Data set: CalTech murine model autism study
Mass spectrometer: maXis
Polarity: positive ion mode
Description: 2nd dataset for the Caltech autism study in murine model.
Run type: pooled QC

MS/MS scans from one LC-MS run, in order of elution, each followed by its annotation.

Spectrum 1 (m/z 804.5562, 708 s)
  86.098:5 C5H12N+
  125.004:3
  146.984:3
  184.074:100 C5H15NO4P+
  185.077:6
  337.268:3
  599.501:2
  621.483:8
  622.489:3
  745.478:11
  746.458:3
  801.536:3
  802.682:2
  804.558:26 C46H79NO8P+ (precursor)
Interpretation: Lipid PC 38:7 (C46H78NO8P, [M+H]+); chains and positions are not fixed.

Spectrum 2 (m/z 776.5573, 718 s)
  86.100:4
  125.001:4 C2H6O4P+
  184.073:100 C5H15NO4P+
  294.320:3
  307.301:3
  385.229:3
  385.273:26 C18H42O6P+
  386.274:3
  392.294:9
  508.282:3
  635.531:7
  636.537:3
  637.563:3
  776.549:19
Interpretation: The ion is C45H79NO7P+. Class: Glycerophospholipids.

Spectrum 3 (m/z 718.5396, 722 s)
  87.045:7 C4H7O2+
  95.084:3
  121.099:2
  125.001:4 C2H6O4P+
  184.023:3
  184.074:100 C5H15NO4P+
  185.078:8
  229.144:3
  313.277:2
  339.290:3
  577.521:55 C37H69O4+
  578.525:15
  579.515:3
  718.534:16 C39H77NO8P+ (precursor)
Interpretation: The ion is C39H77NO8P+. Class: Glycerophospholipids.

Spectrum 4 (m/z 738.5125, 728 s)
  87.045:17 C4H7O2+
  117.094:9
  125.001:12 C2H6O4P+
  184.075:100 C5H15NO4P+
  185.076:15
  233.177:9
  311.258:10 C19H35O3+
  597.490:65 C39H65O4+
  598.493:31
  734.575:32
  735.447:28
  735.575:36
  736.438:19
  736.572:11
Interpretation: The ion is C41H73NO8P+. Class: Glycerophospholipids.

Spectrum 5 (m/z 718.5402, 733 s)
  87.043:4
  125.000:3
  133.978:3
  184.074:100 C5H15NO4P+
  185.078:6
  242.258:3
  242.284:3
  264.267:3
  265.248:3
  577.517:61
  578.527:18 C33H73NO4P+
  579.529:8
  717.012:6
  718.537:22 C39H77NO8P+ (precursor)
Interpretation: The ion is C39H77NO8P+. Class: Glycerophospholipids.

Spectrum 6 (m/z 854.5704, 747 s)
  117.090:8
  175.137:4
  184.074:100 C5H15NO4P+
  185.078:12
  233.179:8
  378.715:3
  575.517:3
  805.574:4
  809.005:9
  851.465:4
  851.532:21
  851.675:3
  852.537:6
  854.569:26 C50H81NO8P+ (precursor)
Interpretation: PC 42:10, C50H80NO8P, [M+H]+; phosphatidylcholine by its class-specific fragments.

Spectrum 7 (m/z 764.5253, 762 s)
  124.999:5
  164.008:5
  184.074:100 C5H15NO4P+
  185.078:10
  186.078:8
  623.428:2
  623.504:49 C41H67O4+
  624.509:23
  625.516:8
  760.586:28
  761.583:33
  762.503:5
  762.587:11
  764.523:28 C43H75NO8P+ (precursor)
Interpretation: The ion is C43H75NO8P+. Class: Glycerophospholipids.

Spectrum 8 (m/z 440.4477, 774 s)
  115.954:4
  178.093:5
  226.251:14
  241.219:11
  244.265:76 C15H34NO+
  245.267:9
  361.265:5
  394.189:5
  396.418:6
  402.744:4
  417.023:4
  422.440:8
  438.357:5
  440.449:100 C28H58NO2+ (precursor)
Interpretation: The ion is C28H58NO2+.

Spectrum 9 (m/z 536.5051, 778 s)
  250.253:4 C17H32N+
  262.254:100 C18H32N+
  263.255:14
  280.267:11
  281.274:2
  282.279:4 C18H36NO+
  489.809:3
  500.491:7
  518.496:71 C34H64NO2+ loss of H2O
  519.497:17
  520.500:4
Interpretation: Likely formula C34H65NO3 ([M+H]+, ion C34H66NO3+). Class: Sphingolipids.

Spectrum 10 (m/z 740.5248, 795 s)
  184.071:5
  203.185:4
  239.234:4
  282.279:3
  313.275:19 C19H37O3+
  314.277:5
  330.295:3
  599.505:100 C39H67O4+
  600.505:31
  601.508:11
  603.533:11
  736.459:4
  737.507:4
  740.525:63 C41H75NO8P+ (precursor)
Interpretation: Lipid: PE 36:4 (C41H74NO8P, [M+H]+).

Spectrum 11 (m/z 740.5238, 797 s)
  95.084:3
  119.083:3
  131.086:3
  133.103:7
  203.179:7
  239.235:7
  313.277:23 C22H35N+•
  599.503:100 C39H67O4+
  600.510:42
  601.509:5
  603.537:14 C39H71O4+
  736.443:3
  737.484:7
  740.527:59 C41H75NO8P+ (precursor)
Interpretation: [M+H]+ of PE 36:4, C41H74NO8P (rule-based lipid annotation).

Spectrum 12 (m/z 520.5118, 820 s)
  187.071:4
  252.270:17 C17H34N+
  253.272:4
  256.263:5
  264.269:100 C18H34N+
  265.276:20
  282.280:12 C18H36NO+
  283.286:4
  452.436:4
  502.499:9 C34H64NO+ loss of H2O
  503.483:5 C34H63O2+ loss of NH3
  513.469:3
  517.337:6
  520.512:79 C34H66NO2+ (precursor)
Interpretation: [M+H-H2O]+ of Cer 18:1;O2/16:0, C34H67NO3 (rule-based lipid annotation). Double-bond positions are not determined.

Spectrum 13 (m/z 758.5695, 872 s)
  101.071:6
  153.096:3
  184.074:100 C5H15NO4P+
  185.080:6
  226.949:6
  420.881:3
  697.491:3
  705.799:4
  755.015:3
  755.522:5
  756.500:26
  756.553:4
  756.994:19
  758.572:62 C42H81NO8P+ (precursor)
Interpretation: Level 3: PC 34:2 | C42H80NO8P | [M+H]+.
